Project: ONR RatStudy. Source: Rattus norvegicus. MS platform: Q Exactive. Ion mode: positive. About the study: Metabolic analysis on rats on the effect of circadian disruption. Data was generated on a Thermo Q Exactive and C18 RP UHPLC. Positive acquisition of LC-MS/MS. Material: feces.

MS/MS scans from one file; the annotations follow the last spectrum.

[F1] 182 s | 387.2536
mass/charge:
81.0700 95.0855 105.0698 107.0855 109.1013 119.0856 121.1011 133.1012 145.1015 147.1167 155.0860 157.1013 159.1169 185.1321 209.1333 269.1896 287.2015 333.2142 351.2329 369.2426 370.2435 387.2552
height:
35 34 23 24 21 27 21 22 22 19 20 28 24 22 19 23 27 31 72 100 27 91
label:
[C6H9+] [C7H11+] [C8H9+] [C8H11+] [C8H13+] [C9H11+] - [C10H13+] [C11H13+] [C11H15+] [C12H11+] [C12H13+] [C12H15+] [C14H17+] [C16H17+] [C19H25O+] [C19H27O2+] - [C24H31O2+] [C24H33O3+] - [precursor]
[F2] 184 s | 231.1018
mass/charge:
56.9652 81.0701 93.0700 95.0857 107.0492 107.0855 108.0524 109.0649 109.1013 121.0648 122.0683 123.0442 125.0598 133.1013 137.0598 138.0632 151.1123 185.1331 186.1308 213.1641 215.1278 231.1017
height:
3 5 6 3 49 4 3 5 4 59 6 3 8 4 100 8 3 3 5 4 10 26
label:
- [C6H9+] [C7H9+] - [C7H7O+] - - [C7H9O+] - [C8H9O+] - [C7H7O2+] [C7H9O2+] - [C8H9O2+] - - - - - - [precursor]
[F3] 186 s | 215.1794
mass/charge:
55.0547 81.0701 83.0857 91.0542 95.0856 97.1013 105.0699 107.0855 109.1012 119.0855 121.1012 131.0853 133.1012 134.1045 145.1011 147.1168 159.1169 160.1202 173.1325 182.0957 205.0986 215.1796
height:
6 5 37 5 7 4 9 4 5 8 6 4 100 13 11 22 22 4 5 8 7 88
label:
[C4H7+] [C6H9+] [C6H11+] [C7H7+] [C7H11+] [C7H13+] [C8H9+] [C8H11+] [C8H13+] [C9H11+] - - [C10H13+] - [C11H13+] [C11H15+] [C12H15+] - [C13H17+] - - [precursor]
[F4] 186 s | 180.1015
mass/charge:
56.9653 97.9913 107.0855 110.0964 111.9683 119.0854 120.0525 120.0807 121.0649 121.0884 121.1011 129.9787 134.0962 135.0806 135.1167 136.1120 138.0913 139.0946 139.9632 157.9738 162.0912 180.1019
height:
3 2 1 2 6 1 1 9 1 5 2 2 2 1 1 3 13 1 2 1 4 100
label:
- - [C8H11+] [C7H12N+] - [C9H11+] - [C8H10N+] [C8H9O+] - - - [C9H12N+] [C9H11O+] - [C9H14N+] [C8H12NO+] - - - [C10H12NO+] [precursor]
[F5] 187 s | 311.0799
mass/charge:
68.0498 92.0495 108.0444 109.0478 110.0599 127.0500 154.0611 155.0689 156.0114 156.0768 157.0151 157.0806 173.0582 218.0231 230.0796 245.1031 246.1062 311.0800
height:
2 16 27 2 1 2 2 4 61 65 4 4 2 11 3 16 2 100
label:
- [C6H6N+] [C6H6NO+] - [C6H8NO+] [C5H7N2O2+] [C6H8N3O2+] - [C6H6NO2S+] [C6H10N3O2+] - - - [C6H8N3O4S+] - [C12H13N4O2+] - [precursor]
[F6] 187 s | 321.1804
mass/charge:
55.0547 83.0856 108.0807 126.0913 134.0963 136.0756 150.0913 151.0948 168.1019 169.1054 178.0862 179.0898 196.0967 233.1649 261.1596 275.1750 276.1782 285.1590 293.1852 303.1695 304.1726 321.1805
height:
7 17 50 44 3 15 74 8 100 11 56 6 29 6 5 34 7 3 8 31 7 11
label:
[C4H7+] [C6H11+] [C7H10N+] [C7H12NO+] - [C8H10NO+] [C9H12NO+] - [C9H14NO2+] - [C10H12NO2+] - [C10H14NO3+] [C14H21N2O+] [C15H21N2O2+] [C16H23N2O2+] - - [C16H25N2O3+] [C17H23N2O3+] - [precursor]
[F7] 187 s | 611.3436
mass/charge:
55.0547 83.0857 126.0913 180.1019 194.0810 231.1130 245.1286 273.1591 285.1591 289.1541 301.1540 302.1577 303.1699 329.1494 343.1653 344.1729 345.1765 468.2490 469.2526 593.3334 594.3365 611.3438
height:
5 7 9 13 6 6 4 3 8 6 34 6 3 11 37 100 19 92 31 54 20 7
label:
[C4H7+] [C6H11+] [C7H12NO+] [C10H14NO2+] [C10H12NO3+] [C13H15N2O2+] - - [C17H21N2O2+] [C16H21N2O3+] [C17H21N2O3+] - - [C18H21N2O4+] [C19H23N2O4+] - - [C26H34N3O5+] - [C33H45N4O6+] - [precursor]
[F8] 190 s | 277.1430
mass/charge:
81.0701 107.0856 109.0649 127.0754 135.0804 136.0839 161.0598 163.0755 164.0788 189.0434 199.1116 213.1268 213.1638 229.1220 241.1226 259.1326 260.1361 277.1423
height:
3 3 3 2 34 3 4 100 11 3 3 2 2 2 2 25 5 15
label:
- - - - [C9H11O+] - [C10H9O2+] [C10H11O2+] - - - - - - - [C16H19O3+] - [precursor]
[F9] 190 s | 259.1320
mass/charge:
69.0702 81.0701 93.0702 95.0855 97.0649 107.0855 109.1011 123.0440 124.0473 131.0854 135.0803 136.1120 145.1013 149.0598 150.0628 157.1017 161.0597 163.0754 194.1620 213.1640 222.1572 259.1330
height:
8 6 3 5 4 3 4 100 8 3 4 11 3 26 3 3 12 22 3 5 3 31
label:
[C5H9+] [C6H9+] - [C7H11+] [C6H9O+] - - [C7H7O2+] - - - - - [C9H9O2+] - - [C10H9O2+] [C10H11O2+] - - - [precursor]
[F10] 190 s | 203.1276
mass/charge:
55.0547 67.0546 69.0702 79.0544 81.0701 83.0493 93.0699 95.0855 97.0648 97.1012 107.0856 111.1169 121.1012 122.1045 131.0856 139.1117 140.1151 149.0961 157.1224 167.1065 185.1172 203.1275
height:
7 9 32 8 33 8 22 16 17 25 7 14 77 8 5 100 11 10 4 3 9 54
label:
[C4H7+] [C5H7+] [C5H9+] [C6H7+] [C6H9+] [C5H7O+] [C7H9+] [C7H11+] [C6H9O+] [C7H13+] [C8H11+] [C8H15+] - - [C10H11+] [C9H15O+] - [C10H13O+] - - - [precursor]
[F11] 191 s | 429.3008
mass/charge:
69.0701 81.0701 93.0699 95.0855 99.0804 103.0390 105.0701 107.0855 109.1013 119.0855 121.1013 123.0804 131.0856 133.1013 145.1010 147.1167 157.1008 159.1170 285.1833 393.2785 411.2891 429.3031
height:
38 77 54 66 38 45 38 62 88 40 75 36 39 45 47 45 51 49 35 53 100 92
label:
- [C6H9+] [C7H9+] [C7H11+] - - [C8H9+] [C8H11+] [C8H13+] [C9H11+] - [C8H11O+] [C10H11+] [C10H13+] [C11H13+] [C11H15+] [C12H13+] [C12H15+] - [C27H37O2+] [C27H39O3+] [precursor]
[F12] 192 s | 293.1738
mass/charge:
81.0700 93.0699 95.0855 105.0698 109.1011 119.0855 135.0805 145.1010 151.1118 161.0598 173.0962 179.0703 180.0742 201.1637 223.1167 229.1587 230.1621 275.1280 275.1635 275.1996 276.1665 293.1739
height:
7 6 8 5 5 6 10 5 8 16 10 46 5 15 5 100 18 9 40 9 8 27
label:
[C6H9+] [C7H9+] [C7H11+] [C8H9+] [C8H13+] [C9H11+] [C9H11O+] [C11H13+] [C10H15O+] [C10H9O2+] [C12H13O+] [C10H11O3+] - [C15H21+] - [C16H21O+] - - [C17H23O3+] - - [precursor]
[F13] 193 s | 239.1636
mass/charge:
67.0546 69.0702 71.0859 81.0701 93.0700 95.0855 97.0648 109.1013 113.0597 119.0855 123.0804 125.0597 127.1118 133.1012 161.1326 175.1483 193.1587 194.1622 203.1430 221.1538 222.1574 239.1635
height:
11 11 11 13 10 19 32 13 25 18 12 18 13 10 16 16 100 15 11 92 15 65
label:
[C5H7+] [C5H9+] [C5H11+] [C6H9+] [C7H9+] [C7H11+] [C6H9O+] [C8H13+] [C6H9O2+] [C9H11+] [C8H11O+] [C7H9O2+] [C8H15O+] [C10H13+] [C12H17+] [C13H19+] [C13H21O+] - [C14H19O+] [C14H21O2+] - [precursor]
[F14] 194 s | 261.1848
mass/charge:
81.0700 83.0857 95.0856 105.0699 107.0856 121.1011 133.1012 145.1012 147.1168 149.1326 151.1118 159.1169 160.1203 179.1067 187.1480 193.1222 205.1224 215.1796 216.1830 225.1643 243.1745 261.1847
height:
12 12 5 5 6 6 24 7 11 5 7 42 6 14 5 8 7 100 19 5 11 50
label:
[C6H9+] [C6H11+] [C7H11+] [C8H9+] [C8H11+] - [C10H13+] [C11H13+] [C11H15+] [C11H17+] [C10H15O+] [C12H15+] - [C11H15O2+] [C14H19+] [C12H17O2+] [C13H17O2+] [C16H23+] - [C17H21+] [C17H23O+] [precursor]
[F15] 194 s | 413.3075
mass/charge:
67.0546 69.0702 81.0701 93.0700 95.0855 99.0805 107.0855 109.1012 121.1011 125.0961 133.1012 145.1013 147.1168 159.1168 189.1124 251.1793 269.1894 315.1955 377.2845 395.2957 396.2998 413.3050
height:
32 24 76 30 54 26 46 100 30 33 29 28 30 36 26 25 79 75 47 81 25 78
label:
[C5H7+] [C5H9+] [C6H9+] [C7H9+] [C7H11+] [C6H11O+] [C8H11+] [C8H13+] - [C8H13O+] [C10H13+] [C11H13+] [C11H15+] [C12H15+] - [C19H23+] [C19H25O+] [C20H27O3+] [C27H37O+] [C27H39O2+] - [precursor]
[F16] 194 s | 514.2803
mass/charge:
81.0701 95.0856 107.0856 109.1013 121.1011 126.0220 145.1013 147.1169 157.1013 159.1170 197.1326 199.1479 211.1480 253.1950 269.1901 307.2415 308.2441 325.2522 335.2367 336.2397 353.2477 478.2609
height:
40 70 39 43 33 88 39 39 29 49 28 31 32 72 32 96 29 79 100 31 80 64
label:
[C6H9+] [C7H11+] [C8H11+] [C8H13+] - [C2H8NO3S+] [C11H13+] [C11H15+] [C12H13+] [C12H15+] [C15H17+] [C15H19+] [C16H19+] [C19H25+] [C19H25O+] [C23H31+] - [C23H33O+] [C24H31O+] - [C24H33O2+] [C26H40NO5S+]
[F17] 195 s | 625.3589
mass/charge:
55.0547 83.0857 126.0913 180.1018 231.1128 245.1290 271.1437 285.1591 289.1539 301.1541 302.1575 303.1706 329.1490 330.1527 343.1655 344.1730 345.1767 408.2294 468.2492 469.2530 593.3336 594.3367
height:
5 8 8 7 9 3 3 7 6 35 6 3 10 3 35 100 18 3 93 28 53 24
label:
[C4H7+] [C6H11+] [C7H12NO+] [C10H14NO2+] [C13H15N2O2+] - - [C17H21N2O2+] [C16H21N2O3+] [C17H21N2O3+] - - [C18H21N2O4+] - [C19H23N2O4+] [C19H24N2O4+•] - - [C26H34N3O5+] - [C33H45N4O6+] -
[F18] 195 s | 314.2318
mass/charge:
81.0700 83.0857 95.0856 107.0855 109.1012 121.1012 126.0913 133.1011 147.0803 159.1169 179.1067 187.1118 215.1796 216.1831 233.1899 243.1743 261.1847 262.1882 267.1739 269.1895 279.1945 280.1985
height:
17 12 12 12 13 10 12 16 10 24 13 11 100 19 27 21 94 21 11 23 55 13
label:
[C6H9+] [C6H11+] [C7H11+] [C8H11+] [C8H13+] - - [C10H13+] [C10H11O+] [C12H15+] - - [C16H23+] - [C16H25O+] [C17H23O+] [C17H25O2+] - - - [C17H27O3+] -
[F19] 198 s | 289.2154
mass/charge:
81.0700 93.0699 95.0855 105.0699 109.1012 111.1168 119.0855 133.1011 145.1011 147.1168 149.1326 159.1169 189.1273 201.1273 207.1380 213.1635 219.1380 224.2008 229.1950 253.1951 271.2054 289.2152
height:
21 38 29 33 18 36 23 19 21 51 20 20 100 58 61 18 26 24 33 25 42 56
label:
[C6H9+] [C7H9+] [C7H11+] [C8H9+] [C8H13+] [C8H15+] [C9H11+] [C10H13+] [C11H13+] [C11H15+] [C11H17+] [C12H15+] [C13H17O+] [C14H17O+] [C13H19O2+] [C16H21+] [C14H19O2+] - [C17H25+] [C19H25+] [C19H27O+] [precursor]
[F20] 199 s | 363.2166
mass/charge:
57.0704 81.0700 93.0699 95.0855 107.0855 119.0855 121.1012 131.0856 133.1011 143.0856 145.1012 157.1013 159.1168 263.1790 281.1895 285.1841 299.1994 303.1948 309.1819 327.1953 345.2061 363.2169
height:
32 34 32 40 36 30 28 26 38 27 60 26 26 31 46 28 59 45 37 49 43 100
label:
[C4H9+] [C6H9+] [C7H9+] [C7H11+] [C8H11+] [C9H11+] - [C10H11+] [C10H13+] [C11H11+] [C11H13+] [C12H13+] [C12H15+] [C20H23+] [C20H25O+] [C19H25O2+] [C20H27O2+] [C19H27O3+] - [C21H27O3+] [C21H29O4+] [precursor]
[F21] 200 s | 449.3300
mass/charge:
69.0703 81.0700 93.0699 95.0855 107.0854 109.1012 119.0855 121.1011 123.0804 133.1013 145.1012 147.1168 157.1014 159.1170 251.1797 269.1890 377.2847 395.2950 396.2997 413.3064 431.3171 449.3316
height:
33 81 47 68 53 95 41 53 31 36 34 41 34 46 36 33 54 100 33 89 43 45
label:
[C5H9+] [C6H9+] [C7H9+] [C7H11+] [C8H11+] [C8H13+] [C9H11+] - [C8H11O+] [C10H13+] [C11H13+] [C11H15+] [C12H13+] [C12H15+] - - [C27H37O+] [C27H39O2+] - [C27H41O3+] [C27H43O4+] -
[F22] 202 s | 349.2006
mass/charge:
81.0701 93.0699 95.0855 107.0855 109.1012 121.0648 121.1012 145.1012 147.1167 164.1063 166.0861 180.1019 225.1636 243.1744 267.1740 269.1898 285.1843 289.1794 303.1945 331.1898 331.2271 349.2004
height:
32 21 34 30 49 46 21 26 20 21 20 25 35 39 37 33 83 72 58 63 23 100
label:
[C6H9+] [C7H9+] [C7H11+] [C8H11+] [C8H13+] [C8H9O+] - [C11H13+] [C11H15+] - - - [C17H21+] [C17H23O+] [C19H23O+] [C19H25O+] [C19H25O2+] [C18H25O3+] [C19H27O3+] [C20H27O4+] - [precursor]
[F23] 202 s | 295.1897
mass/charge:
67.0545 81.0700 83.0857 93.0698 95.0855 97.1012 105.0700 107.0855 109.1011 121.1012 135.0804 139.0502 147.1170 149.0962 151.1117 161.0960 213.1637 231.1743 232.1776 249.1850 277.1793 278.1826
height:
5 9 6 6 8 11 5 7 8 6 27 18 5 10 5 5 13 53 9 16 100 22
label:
[C5H7+] [C6H9+] [C6H11+] [C7H9+] [C7H11+] [C7H13+] [C8H9+] [C8H11+] [C8H13+] - [C9H11O+] - [C11H15+] [C10H13O+] [C10H15O+] [C11H13O+] [C16H21+] [C16H23O+] - [C16H25O2+] [C17H25O3+] -
[F24] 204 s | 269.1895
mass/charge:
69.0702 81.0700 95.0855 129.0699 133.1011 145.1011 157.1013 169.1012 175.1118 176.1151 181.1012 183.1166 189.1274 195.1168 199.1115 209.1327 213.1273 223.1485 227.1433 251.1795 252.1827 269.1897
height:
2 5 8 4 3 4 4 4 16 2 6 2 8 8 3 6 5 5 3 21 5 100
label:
[C5H9+] [C6H9+] [C7H11+] [C10H9+] [C10H13+] [C11H13+] [C12H13+] [C13H13+] [C12H15O+] - [C14H13+] [C14H15+] [C13H17O+] [C15H15+] [C14H15O+] [C16H17+] [C15H17O+] [C17H19+] [C16H19O+] [C19H23+] - [precursor]
[F25] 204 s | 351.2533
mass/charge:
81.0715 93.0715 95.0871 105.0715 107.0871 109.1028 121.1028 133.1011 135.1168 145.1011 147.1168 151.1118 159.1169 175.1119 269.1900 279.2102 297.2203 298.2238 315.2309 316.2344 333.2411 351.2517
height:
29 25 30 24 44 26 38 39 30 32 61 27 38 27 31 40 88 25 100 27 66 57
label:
- - - - - - - [C10H13+] [C10H15+] [C11H13+] [C11H15+] [C10H15O+] [C12H15+] [C12H15O+] [C19H25O+] - [C21H29O+] - [C21H31O2+] - [C21H33O3+] [precursor]

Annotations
F1 (387.2536): The ion is C24H35O4+. Likely class: Steroids and steroid derivatives. (p = 0.99)
F2 (231.1018): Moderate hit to Dihydroresveratrol, c1(CCc2cc(O)cc(O)c2)ccc(O)cc1; C14H14O3 as [M+H]+. The formula is firmer than the structure. Class: Phenylpropanoids and polyketides / Stilbenes.
F3 (215.1794): The ion is C16H23+.
F4 (180.1015): The ion is C10H14NO2+. Possibly formed in the source.
F5 (311.0799): Level 2: Sulfadimethoxine | C12H14N4O4S | [M+H]+ | COc1cc(NS(=O)(=O)c2ccc(N)cc2)nc(OC)n1 Ambiguous: Sulfadoxine (COc1ncnc(NS(=O)(=O)c2ccc(N)cc2)c1OC) fits too. Compound class: Benzenoids > Benzene and substituted derivatives.
F6 (321.1804): Ion C17H25N2O4+, likely [M+H]+ of C17H24N2O4; structure open.
F7 (611.3436): Ion C33H47N4O7+, likely [M+H]+ of C33H46N4O7; structure open. Likely class: Tetrapyrroles and derivatives.
F8 (277.1430): The ion is C16H21O4+.
F9 (259.1320): The ion is C16H19O3+. (p = 0.99)
F10 (203.1276): [M+H]+ of Sebacic acid (C10H18O4); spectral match. O=C(O)CCCCCCCCC(=O)O In shorthand, FA 10:1;O2. Class: Fatty Acyls.
F11 (429.3008): Level 3: related to the [M+H-H2O]+ ion of Gitoxigenin, CC12CCC(O)CC1CCC1C2CCC2(C)C(C3=CC(=O)OC3)C(O)CC12O, with +C4H8 (+56.0626 Da). Ion formula C27H41O4+. The link is tentative.
F12 (293.1738): Ion formula probably C17H25O4+. (p = 0.80)
F13 (239.1636): The ion is C14H23O3+. (p = 1.00)
F14 (261.1848): The ion is C17H25O2+. (p = 1.00)
F15 (413.3075): The ion is C27H41O3+. (p = 1.00).
Ranked candidates: Calcipotriol, C=C1C(=CC=C2CCCC3(C)C2CCC3C(C)C=CC(O)C2CC2)CC(O)CC1O as [M+H]+ 0.11 | CC(C)(O)CCC(O)C(C)(O)C1CCC2=C3C=CC4CC(O)C(O)CC4(C)C3CCC21C as [M+H-2H2O]+ 0.05 | CC(C)(O)CC=CC(C)(O)C1CCC2(O)C3=CCC4CC(O)C(O)CC4(C)C3CCC12C as [M+H-2H2O]+ 0.04 | none of these 0.80
F16 (514.2803): Ion C26H44NO7S+, likely [M+H]+ of C26H43NO7S; structure open. Likely class: Steroids and steroid derivatives. (p = 0.95).
Ranked candidates for C26H43NO7S [M+H]+: CC(=CCC(=O)NCCS(=O)(=O)O)C1CCC2C3C(O)C(O)C4CC(O)CCC4(C)C3CCC12C (in silico) 0.20 | CC(C=CC(=O)NCCS(=O)(=O)O)C1CCC2C3C(O)CC4CC(O)CCC4(C)C3CC(O)C12C (in silico) 0.03 | none of these 0.77
F17 (625.3589): Ion C34H49N4O7+, likely [M+H]+ of C34H48N4O7; structure open. Likely class: Tetrapyrroles and derivatives. (p = 0.98)
F18 (314.2318): The ion is C17H32NO4+.
F19 (289.2154): The ion is C19H29O2+.
F20 (363.2166): Ion formula probably C21H31O5+. (p = 0.80)
F21 (449.3300): The ion is C27H45O5+. Likely class: Steroids and steroid derivatives. (p = 0.99)
F22 (349.2006): The ion is C20H29O5+. (p = 1.00)
F23 (295.1897): Ion C17H27O4+, likely [M+H]+ of C17H26O4; structure open.
F24 (269.1895): The ion is C19H25O+. (p = 1.00) Possibly an in-source product of F21.
F25 (351.2533): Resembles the [M+H-H2O]+ spectrum of aphidicolin (CC1(CO)C(O)CCC2(C)C1CCC1CC3CC12CCC3(O)CO, m/z 321.2424); the precursor differs by +CH2O. That gives C21H35O4+. The link is tentative.
